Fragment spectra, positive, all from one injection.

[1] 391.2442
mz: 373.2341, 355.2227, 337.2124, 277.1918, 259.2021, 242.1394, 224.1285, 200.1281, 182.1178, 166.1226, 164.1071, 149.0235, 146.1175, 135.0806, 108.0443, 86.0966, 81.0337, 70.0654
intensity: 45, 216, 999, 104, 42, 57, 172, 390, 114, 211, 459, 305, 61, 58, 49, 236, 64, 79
label: C18H33N2O6+ (loss of H2O), C18H31N2O5+ (loss of 2 H2O), C18H29N2O4+ (loss of 3 H2O), C16H25N2O2+, C13H27N2O3+, C12H20NO4+, -, C10H18NO3+, C10H16NO2+, C10H16NO+, C10H14NO+, C8H5O3+, C7H16NO2+, C9H11O+, C6H6NO+, C5H12N+, C5H5O+, C4H8N+
Assignment: C18H35N2O7+ fits the precursor and fragments; [M+H]+ of C18H34N2O7. Structure not assigned. RT = 4.6 min

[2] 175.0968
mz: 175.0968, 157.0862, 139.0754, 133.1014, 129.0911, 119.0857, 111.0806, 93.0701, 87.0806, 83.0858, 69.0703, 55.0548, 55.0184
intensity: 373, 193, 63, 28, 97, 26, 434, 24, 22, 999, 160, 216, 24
label: precursor, C8H13O3+ (loss of H2O), C8H11O2+ (loss of 2 H2O), -, C7H13O2+ (loss of CH2O2), -, C7H11O+ (loss of CH2O2 + H2O), C7H9+ (loss of CH6O4), C5H11O+ (loss of C3H4O3), C6H11+ (loss of C2H4O4), C5H9+, C4H7+, C3H3O+
Assignment: Suberic acid, C8H14O4, [M+H]+, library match (level 2). SMILES O=C(O)CCCCCCC(=O)O No standard was run, so an isomer is possible. Compound class: Lipids and lipid-like molecules > Fatty Acyls. RT = 4.7 min

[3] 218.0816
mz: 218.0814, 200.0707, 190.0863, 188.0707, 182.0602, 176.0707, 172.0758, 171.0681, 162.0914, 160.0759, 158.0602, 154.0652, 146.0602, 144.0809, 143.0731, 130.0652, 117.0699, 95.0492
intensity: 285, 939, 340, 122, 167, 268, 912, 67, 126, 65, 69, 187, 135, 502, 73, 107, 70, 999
label: precursor, C12H10NO2+ (loss of H2O), C11H12NO2+ (loss of CO), C11H10NO2+ (loss of CH2O), C12H8NO+ (loss of 2 H2O), C10H10NO2+ (loss of C2H2O), C11H10NO+ (loss of CH2O2), -, C10H12NO+ (loss of C2O2), C10H10NO+ (loss of C2H2O2), C10H8NO+ (loss of C2H4O2), C11H8N+ (loss of CH2O2 + H2O), C9H8NO+ (loss of C3H4O2), C10H10N+ (loss of C2H2O3), -, C9H8N+ (loss of C3H4O3), C9H9+, C6H7O+
Assignment: Ion formula C12H12NO3+; adduct and structure open. Confidence 0.99. RT = 4.5 min.
Candidates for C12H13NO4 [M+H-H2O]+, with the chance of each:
  O=Cc1ccc(CO)n1Cc1ccc(CO)o1 (0.30)
  not listed (0.70)

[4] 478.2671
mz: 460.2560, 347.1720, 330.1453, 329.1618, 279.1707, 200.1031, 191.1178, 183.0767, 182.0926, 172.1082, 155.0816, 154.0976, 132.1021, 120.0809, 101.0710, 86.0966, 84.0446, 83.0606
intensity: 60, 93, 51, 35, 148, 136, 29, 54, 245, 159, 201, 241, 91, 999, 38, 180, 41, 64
label: C23H34N5O5+ (loss of H2O), C17H23N4O4+, C17H20N3O4+, -, C15H23N2O3+, C8H14N3O3+, -, C8H11N2O3+, C8H12N3O2+, C7H14N3O2+, C7H11N2O2+, C7H12N3O+, C6H14NO2+, C8H10N+, -, C5H12N+, C4H6NO+, C4H7N2+
Assignment: C23H36N5O6+; most likely C23H35N5O6 as [M+H]+. No structure assigned. Likely class: Polypeptides. Confidence 1.00. RT = 4.5 min

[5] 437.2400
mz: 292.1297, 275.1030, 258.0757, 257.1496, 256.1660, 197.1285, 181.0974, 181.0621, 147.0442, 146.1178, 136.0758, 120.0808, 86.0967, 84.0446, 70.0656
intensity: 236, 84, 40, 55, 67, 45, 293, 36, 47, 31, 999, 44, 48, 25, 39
label: C14H18N3O4+, C14H15N2O4+, -, C12H21N2O4+, C12H22N3O3+, C10H17N2O2+, C9H13N2O2+, -, C9H7O2+, -, C8H10NO+, C8H10N+, C5H12N+, -, -
Assignment: C21H33N4O6+; most likely C21H32N4O6 as [M+H]+. No structure assigned. Likely class: Polypeptides. Confidence 0.99. RT = 4.6 min

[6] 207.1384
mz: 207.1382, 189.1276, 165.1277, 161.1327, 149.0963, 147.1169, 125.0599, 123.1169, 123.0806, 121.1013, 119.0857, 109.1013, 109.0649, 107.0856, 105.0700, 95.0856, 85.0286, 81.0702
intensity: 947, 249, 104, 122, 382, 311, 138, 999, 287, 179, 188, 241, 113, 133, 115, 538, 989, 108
label: precursor, C13H17O+ (loss of H2O), C11H17O+ (loss of C2H2O), C12H17+ (loss of CH2O2), C10H13O+ (loss of C3H6O), C11H15+ (loss of C2H4O2), C7H9O2+ (loss of C6H10), C9H15+ (loss of C4H4O2), C8H11O+ (loss of C5H8O), C9H13+ (loss of C4H6O2), C9H11+ (loss of C4H8O2), C8H13+ (loss of C5H6O2), C7H9O+ (loss of C6H10O), C8H11+, C8H9+, C7H11+, C4H5O2+, C6H9+
Assignment: Ion formula C13H19O2+; adduct and structure open. Confidence 0.99. RT = 4.5 min

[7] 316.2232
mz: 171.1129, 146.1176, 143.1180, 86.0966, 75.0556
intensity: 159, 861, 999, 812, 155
label: C8H15N2O2+, C7H16NO2+, C7H15N2O+, C5H12N+, C2H7N2O+
Assignment: C15H30N3O4+; most likely C15H29N3O4 as [M+H]+. No structure assigned. Confidence 0.99. RT = 4.7 min

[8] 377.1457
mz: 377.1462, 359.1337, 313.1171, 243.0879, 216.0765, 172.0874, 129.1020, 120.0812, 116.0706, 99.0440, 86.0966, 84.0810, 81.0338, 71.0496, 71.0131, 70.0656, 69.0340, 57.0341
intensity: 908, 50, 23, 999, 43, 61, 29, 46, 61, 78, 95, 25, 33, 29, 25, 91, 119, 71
label: precursor, -, -, C12H11N4O2+ (*n1c2nc(=O)[nH]c(=O)c-2nc2cc(C)c(C)cc21), C11H10N3O2+, C10H10N3+, -, -, -, C5H7O2+, -, -, C5H5O+, C4H7O+, C3H3O2+, -, C4H5O+, C3H5O+
Assignment: Level 2: Riboflavin | C17H20N4O6 | [M+H]+ | Cc1cc2nc3c(=O)[nH]c(=O)nc-3n(CC(O)C(O)C(O)CO)c2cc1C. RT = 4.4 min

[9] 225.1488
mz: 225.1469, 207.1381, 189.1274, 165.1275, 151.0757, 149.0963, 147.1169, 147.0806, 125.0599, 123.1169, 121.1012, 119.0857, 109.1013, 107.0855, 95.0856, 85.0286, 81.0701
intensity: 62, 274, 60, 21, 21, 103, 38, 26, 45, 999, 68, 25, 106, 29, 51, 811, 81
label: precursor, C13H19O2+ (loss of H2O), C13H17O+ (loss of 2 H2O), -, -, C10H13O+ (loss of C3H8O2), -, -, C7H9O2+, C9H15+, C9H13+, -, C8H13+, -, C7H11+, C4H5O2+, C6H9+
Assignment: Ion formula C13H21O3+; adduct and structure open. Confidence 1.00. RT = 4.5 min

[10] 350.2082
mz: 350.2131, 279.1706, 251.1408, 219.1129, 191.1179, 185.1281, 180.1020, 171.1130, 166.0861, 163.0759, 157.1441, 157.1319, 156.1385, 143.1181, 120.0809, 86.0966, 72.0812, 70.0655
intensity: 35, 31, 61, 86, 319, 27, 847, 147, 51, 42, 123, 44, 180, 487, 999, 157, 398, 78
label: -, -, -, C12H15N2O2+, C11H15N2O+, -, C10H14NO2+, C8H15N2O2+, C9H12NO2+, C10H11O2+, -, -, C9H18NO+, C7H15N2O+, C8H10N+, C5H12N+, C4H10N+, C4H8N+
Assignment: C18H28N3O4+; most likely C18H27N3O4 as [M+H]+. No structure assigned. Likely class: Polypeptides. Confidence 0.99. RT = 4.6 min

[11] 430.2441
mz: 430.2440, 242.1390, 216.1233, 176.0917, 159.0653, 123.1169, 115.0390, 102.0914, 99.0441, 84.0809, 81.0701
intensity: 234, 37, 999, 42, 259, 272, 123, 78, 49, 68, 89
label: precursor, -, C10H18NO4+, C7H14NO4+, C7H11O4+, C9H15+, C5H7O3+, C5H12NO+, C5H7O2+, C5H10N+, C6H9+
Assignment: Ion formula C21H36NO8+; adduct and structure open. Likely class: Carboxylic acids and derivatives. Confidence 0.99. RT = 4.6 min

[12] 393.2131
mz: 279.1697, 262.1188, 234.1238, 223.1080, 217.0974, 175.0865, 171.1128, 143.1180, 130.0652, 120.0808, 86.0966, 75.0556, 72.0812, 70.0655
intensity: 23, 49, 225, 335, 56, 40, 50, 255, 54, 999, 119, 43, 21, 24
label: -, C13H16N3O3+, C12H16N3O2+, C11H15N2O3+, C12H13N2O2+, C10H11N2O+, C8H15N2O2+, C7H15N2O+, C9H8N+, C8H10N+, C5H12N+, C2H7N2O+, -, -
Assignment: C19H29N4O5+; most likely C19H28N4O5 as [M+H]+. No structure assigned. Likely class: Polypeptides. Confidence 0.98. RT = 4.4 min

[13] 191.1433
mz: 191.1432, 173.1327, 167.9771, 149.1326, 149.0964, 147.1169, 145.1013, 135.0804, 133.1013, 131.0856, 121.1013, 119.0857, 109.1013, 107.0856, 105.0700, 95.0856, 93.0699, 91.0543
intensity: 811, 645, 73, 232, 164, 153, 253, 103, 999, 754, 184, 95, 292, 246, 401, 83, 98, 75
label: precursor, C13H17+ (loss of H2O), -, C11H17+ (loss of C2H2O), C10H13O+ (loss of C3H6), C11H15+ (loss of C2H4O), C11H13+ (loss of C2H6O), C9H11O+ (loss of C4H8), C10H13+ (loss of C3H6O), C10H11+ (loss of C3H8O), C9H13+ (loss of C4H6O), C9H11+ (loss of C4H8O), C8H13+ (loss of C5H6O), C8H11+ (loss of C5H8O), C8H9+ (loss of C5H10O), C7H11+ (loss of C6H8O), C7H9+ (loss of C6H10O), C7H7+
Assignment: Ion formula C13H19O+; adduct and structure open. Confidence 1.00. RT = 4.5 min

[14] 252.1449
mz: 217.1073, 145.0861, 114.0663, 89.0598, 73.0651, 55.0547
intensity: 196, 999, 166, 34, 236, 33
label: C10H17O5+ (loss of H2O + NH3), C7H13O3+, -, -, C4H9O+, -
Assignment: C10H22NO6+; most likely C10H18O6 as [M+NH4]+. No structure assigned. Confidence 0.97. RT = 4.4 min.
Candidates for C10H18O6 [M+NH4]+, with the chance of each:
  4-(2-hydroxypropanoyloxy)butyl 2-hydroxypropanoate, CC(O)C(=O)OCCCCOC(=O)C(C)O (0.07)
  3-(2-hydroxypropanoyloxy)butan-2-yl 2-hydroxypropanoate, CC(O)C(=O)OC(C)C(C)OC(=O)C(C)O (0.04)
  2-(2-hydroxypropanoyloxy)butyl 2-hydroxypropanoate, CCC(COC(=O)C(C)O)OC(=O)C(C)O (0.03)
  not listed (0.86)

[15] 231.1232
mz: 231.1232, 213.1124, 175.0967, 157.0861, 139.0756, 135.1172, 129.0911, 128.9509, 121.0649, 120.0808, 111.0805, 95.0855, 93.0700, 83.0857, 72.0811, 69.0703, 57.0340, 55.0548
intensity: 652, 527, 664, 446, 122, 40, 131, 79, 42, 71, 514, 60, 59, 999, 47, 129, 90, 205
label: precursor, C11H17O4+ (loss of H2O), C8H15O4+ (loss of C3H4O), C8H13O3+ (loss of C3H6O2), C8H11O2+ (loss of C3H8O3), -, C7H13O2+, -, C8H9O+, -, C7H11O+, C7H11+, C7H9+, C6H11+, -, C5H9+, -, C4H7+
Assignment: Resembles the [M+H]+ spectrum of Suberyl glycine (O=C(O)CCCCCCC(=O)NCC(=O)O, m/z 232.1179); the precursor differs by +CH -N. So [M+H]+ of C11H18O5. Treat the relationship as a lead only. RT = 4.6 min

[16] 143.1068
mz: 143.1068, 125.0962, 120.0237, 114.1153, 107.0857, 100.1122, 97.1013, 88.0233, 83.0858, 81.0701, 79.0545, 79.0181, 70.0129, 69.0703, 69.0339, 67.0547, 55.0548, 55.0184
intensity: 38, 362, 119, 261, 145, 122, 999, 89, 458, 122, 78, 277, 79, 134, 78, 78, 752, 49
label: precursor, C8H13O+ (loss of H2O), -, -, C8H11+ (loss of 2 H2O), -, C7H13+ (loss of CH2O2), -, C6H11+ (loss of C2H4O2), C6H9+ (loss of C2H6O2), C6H7+ (loss of C2H8O2), -, -, C5H9+ (loss of C3H6O2), C4H5O+ (loss of C4H10O), C5H7+ (loss of C3H8O2), C4H7+ (loss of C4H8O2), C3H3O+ (loss of C5H12O)
Assignment: C8H15O2+; most likely C8H14O2 as [M+H]+. No structure assigned. Confidence 0.88. RT = 4.5 min.
Candidates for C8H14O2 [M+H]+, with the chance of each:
  CCCC1CCCC(=O)O1 (0.11)
  not listed (0.89)

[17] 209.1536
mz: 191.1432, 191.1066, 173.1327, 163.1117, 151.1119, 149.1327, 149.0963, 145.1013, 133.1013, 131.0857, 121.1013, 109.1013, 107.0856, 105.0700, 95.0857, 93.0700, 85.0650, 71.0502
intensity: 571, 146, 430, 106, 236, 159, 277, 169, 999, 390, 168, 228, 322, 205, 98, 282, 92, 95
label: C13H19O+ (loss of H2O), -, C13H17+ (loss of 2 H2O), C11H15O+ (loss of C2H6O), C10H15O+ (loss of C3H6O), C11H17+ (loss of C2H4O2), C10H13O+ (loss of C3H8O), C11H13+ (loss of C2H8O2), C10H13+ (loss of C3H8O2), C10H11+ (loss of C3H10O2), C9H13+ (loss of C4H8O2), C8H13+, C8H11+, C8H9+, C7H11+, C7H9+, C5H9O+, -
Assignment: Ion formula C13H21O2+; adduct and structure open. Confidence 1.00. RT = 4.4 min

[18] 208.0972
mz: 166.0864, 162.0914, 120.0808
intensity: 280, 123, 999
label: C9H12NO2+ (loss of C2H2O), C10H12NO+ (loss of CH2O2), C8H10N+ phenylalanine immonium
Assignment: N-acetylphenylalanine, C11H13NO3, [M+H]+, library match (level 2). SMILES CC(=O)NC(Cc1ccccc1)C(=O)O. Class: Carboxylic acids and derivatives. RT = 4.7 min

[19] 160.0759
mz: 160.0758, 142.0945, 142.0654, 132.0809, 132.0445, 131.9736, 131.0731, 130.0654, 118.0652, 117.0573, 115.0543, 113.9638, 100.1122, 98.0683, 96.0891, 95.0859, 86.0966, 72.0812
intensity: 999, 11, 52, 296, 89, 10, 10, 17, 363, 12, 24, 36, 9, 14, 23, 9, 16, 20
label: precursor, -, C10H8N+ (loss of H2O), C9H10N+ (loss of CO), C8H6NO+ (loss of C2H4), -, -, C9H8N+ (loss of CH2O), C8H8N+ (loss of C2H2O), -, C9H7+ (loss of CH3NO), -, -, -, -, -, -, -
Assignment: Ion formula C10H10NO+; adduct and structure open. Confidence 1.00. RT = 4.4 min

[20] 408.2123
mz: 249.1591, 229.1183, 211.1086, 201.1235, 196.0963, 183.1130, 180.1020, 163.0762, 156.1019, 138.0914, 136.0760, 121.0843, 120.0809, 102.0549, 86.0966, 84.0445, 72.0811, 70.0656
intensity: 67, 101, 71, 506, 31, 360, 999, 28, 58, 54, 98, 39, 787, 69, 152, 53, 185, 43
label: -, C10H17N2O4+, C10H15N2O3+, C9H17N2O3+, -, C9H15N2O2+, C10H14NO2+, C10H11O2+, C8H14NO2+, C8H12NO+, C8H10NO+, -, C8H10N+, C4H8NO2+, C5H12N+, C4H6NO+, C4H10N+, C4H8N+
Assignment: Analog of Glu-Val-Phe (CC(C)C(N=C(O)C(N)CCC(=O)O)C(O)=NC(Cc1ccccc1)C(=O)O); mass difference +14.0157, +CH2. Ion C20H30N3O6+, neutral C20H29N3O6. Likely change: one more CH2 (methylated form or homolog). RT = 4.6 min

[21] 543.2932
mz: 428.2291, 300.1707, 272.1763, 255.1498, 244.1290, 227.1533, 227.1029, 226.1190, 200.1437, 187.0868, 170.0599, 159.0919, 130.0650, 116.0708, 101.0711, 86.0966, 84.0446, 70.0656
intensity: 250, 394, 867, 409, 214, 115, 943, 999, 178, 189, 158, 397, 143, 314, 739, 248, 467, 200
label: C22H30N5O4+, C17H22N3O2+, C16H22N3O+, C16H19N2O+, C10H18N3O4+, -, C10H15N2O4+, C10H16N3O3+, C14H18N+, C11H11N2O+, C11H8NO+, C10H11N2+, C9H8N+, C5H10NO2+, C4H9N2O+, C5H12N+, C4H6NO+, C4H8N+
Assignment: C27H39N6O6+; most likely C27H38N6O6 as [M+H]+. No structure assigned. Confidence 0.99. RT = 4.5 min.
Candidates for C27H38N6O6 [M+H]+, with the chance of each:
  CC(C)CC(NC(=O)C(N)Cc1c[nH]c2ccccc12)C(=O)NC(CCC(N)=O)C(=O)N1CCCC1C(=O)O (in silico) (0.15)
  CCC(C)C(NC(=O)C(N)Cc1c[nH]c2ccccc12)C(=O)NC(CCC(N)=O)C(=O)N1CCCC1C(=O)O (in silico) (0.06)
  not listed (0.79)

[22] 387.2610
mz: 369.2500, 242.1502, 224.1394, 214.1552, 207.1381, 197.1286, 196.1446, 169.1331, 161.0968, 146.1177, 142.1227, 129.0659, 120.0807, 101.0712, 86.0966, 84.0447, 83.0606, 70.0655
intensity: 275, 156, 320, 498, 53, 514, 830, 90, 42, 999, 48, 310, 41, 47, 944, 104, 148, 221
label: C18H33N4O4+ (loss of H2O), C11H20N3O3+, C11H18N3O2+, C10H20N3O2+, C13H19O2+, C10H17N2O2+, C10H18N3O+, C9H17N2O+, C11H13O+, C7H16NO2+, C8H16NO+, C5H9N2O2+, C8H10N+, C4H9N2O+, C5H12N+, C4H6NO+, C4H7N2+, C4H8N+
Assignment: C18H35N4O5+; most likely C18H34N4O5 as [M+H]+. No structure assigned. Confidence 0.98. RT = 4.6 min

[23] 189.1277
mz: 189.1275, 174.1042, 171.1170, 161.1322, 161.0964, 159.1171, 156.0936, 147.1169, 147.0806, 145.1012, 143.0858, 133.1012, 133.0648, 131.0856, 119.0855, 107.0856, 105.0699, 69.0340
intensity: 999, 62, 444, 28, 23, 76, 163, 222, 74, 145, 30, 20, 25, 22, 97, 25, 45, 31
label: precursor, C12H14O+•, C13H15+ (loss of H2O), C12H17+ (loss of CO), C11H13O+ (loss of C2H4), C12H15+ (loss of CH2O), C12H12+•, C11H15+ (loss of C2H2O), C10H11O+ (loss of C3H6), C11H13+ (loss of C2H4O), C11H11+ (loss of C2H6O), C10H13+ (loss of C3H4O), C9H9O+ (loss of C4H8), C10H11+ (loss of C3H6O), C9H11+ (loss of C4H6O), C8H11+ (loss of C5H6O), C8H9+ (loss of C5H8O), C4H5O+
Assignment: Ion formula C13H17O+; adduct and structure open. Possibly formed in the source. Confidence 1.00. RT = 4.5 min

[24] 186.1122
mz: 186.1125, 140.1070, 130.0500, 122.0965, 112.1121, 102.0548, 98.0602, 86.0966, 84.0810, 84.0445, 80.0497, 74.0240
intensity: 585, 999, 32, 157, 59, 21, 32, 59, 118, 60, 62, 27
label: precursor, C8H14NO+ (loss of CH2O2), -, C8H12N+ (loss of CH2O2 + H2O), C7H14N+ (loss of C2H2O3), -, -, C5H12N+, C5H10N+, C4H6NO+, C5H6N+, -
Assignment: Ion formula C9H16NO3+; adduct and structure open. Likely class: Carboxylic acids and derivatives. Confidence 1.00. RT = 4.6 min

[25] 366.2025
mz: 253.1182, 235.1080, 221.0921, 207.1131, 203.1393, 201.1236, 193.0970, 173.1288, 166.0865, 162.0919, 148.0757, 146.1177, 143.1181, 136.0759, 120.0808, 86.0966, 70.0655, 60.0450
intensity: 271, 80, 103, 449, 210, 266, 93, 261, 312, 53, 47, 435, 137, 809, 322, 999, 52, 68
label: C12H17N2O4+, C12H15N2O3+, C11H13N2O3+, C11H15N2O2+, C9H19N2O3+, C9H17N2O3+, C10H13N2O2+, C8H17N2O2+, C9H12NO2+, C10H12NO+, C9H10NO+, C7H16NO2+, C7H15N2O+, C8H10NO+, C8H10N+, C5H12N+, C4H8N+, C2H6NO+
Assignment: C18H28N3O5+; most likely C18H27N3O5 as [M+H]+. No structure assigned. Likely class: Polypeptides. Confidence 0.99. RT = 4.4 min.
Candidates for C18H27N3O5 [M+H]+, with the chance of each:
  Tyr-Ala-Leu, CC(C)CC(NC(=O)C(C)NC(=O)C(N)Cc1ccc(O)cc1)C(=O)O (0.06)
  Tyr-Ala-Ile, CCC(C)C(NC(=O)C(C)NC(=O)C(N)Cc1ccc(O)cc1)C(=O)O (0.05)
  Leu-Ser-Phe, CC(C)CC(N)C(=O)NC(CO)C(=O)NC(Cc1ccccc1)C(=O)O (0.04)
  not listed (0.85)

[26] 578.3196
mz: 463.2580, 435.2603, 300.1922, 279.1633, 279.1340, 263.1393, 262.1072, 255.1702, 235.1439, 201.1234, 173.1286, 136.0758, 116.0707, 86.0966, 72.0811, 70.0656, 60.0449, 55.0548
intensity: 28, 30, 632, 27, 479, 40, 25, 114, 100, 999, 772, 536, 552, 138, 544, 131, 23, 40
label: -, -, C14H26N3O4+, -, C14H19N2O4+, C14H19N2O3+, -, C13H23N2O3+, C13H19N2O2+, C9H17N2O3+, C8H17N2O2+, C8H10NO+, C5H10NO2+, C5H12N+, C4H10N+, C4H8N+, -, C4H7+
Assignment: C28H44N5O8+; most likely C28H43N5O8 as [M+H]+. No structure assigned. Confidence 0.93. RT = 4.6 min.
Candidates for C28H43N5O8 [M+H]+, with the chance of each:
  CC(C)CC(NC(=O)C(N)CO)C(=O)NC(C(=O)NC(Cc1ccc(O)cc1)C(=O)N1CCCC1C(=O)O)C(C)C (in silico) (0.10)
  not listed (0.90)

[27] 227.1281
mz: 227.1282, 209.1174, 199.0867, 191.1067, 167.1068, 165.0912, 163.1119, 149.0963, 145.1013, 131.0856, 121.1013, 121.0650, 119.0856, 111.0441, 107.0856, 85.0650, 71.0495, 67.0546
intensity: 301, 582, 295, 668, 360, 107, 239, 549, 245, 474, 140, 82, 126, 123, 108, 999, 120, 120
label: precursor, C12H17O3+ (loss of H2O), -, C12H15O2+ (loss of 2 H2O), C10H15O2+ (loss of C2H4O2), C10H13O2+ (loss of C2H6O2), C11H15O+ (loss of CH2O2 + H2O), C10H13O+ (loss of C2H6O3), C11H13+ (loss of CH6O4), C10H11+ (loss of C2H8O4), -, -, C9H11+, C6H7O2+, -, C5H9O+, C4H7O+, C5H7+
Assignment: [M+H]+ of C12H18O4. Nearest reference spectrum 12-hydroxyjasmonic acid, O=C(O)CC1CCC(=O)C1CC=CCCO; the fit is partial, so an isomer is as likely. Class: Lipids and lipid-like molecules / Fatty Acyls. RT = 4.4 min

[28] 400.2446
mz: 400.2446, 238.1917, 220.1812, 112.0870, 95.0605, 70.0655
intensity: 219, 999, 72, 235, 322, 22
label: precursor, C13H24N3O+, C13H22N3+, C5H10N3+, C5H7N2+, -
Assignment: C19H34N3O6+; most likely C19H33N3O6 as [M+H]+. No structure assigned. Confidence 0.93. RT = 4.6 min.
Candidates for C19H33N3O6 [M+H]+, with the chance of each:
  CCCCCCCC(=O)NCCc1cncn1C1OC(CO)C(O)C(O)C1O (in silico) (0.18)
  not listed (0.82)

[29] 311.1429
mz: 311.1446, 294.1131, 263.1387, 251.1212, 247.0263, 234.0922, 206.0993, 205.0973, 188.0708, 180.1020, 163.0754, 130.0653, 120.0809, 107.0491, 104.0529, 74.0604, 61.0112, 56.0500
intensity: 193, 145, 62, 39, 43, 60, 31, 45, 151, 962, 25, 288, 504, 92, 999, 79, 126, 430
label: precursor, -, C14H19N2O3+ (loss of CH4S), C13H19N2OS+ (loss of C2H4O2), -, -, C12H16NS+, -, -, C10H14NO2+, -, C9H8N+, C8H10N+, -, C4H10NS+, C3H8NO+, C2H5S+, C3H6N+
Assignment: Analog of H-Met-Phe-OH (CSCCC(N)C(=O)NC(Cc1ccccc1)C(=O)O); mass difference +14.0157, +CH2. Ion C15H23N2O3S+, neutral C15H22N2O3S. The link is tentative. RT = 4.7 min

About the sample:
Mass spectrometer: Q Exactive
Sample: method: reverse phase C18, positive ESI, Q Exactive; extract: methanol-water 1:1; material: Burger
Dataset: Burger ingredients common human diet
Keywords: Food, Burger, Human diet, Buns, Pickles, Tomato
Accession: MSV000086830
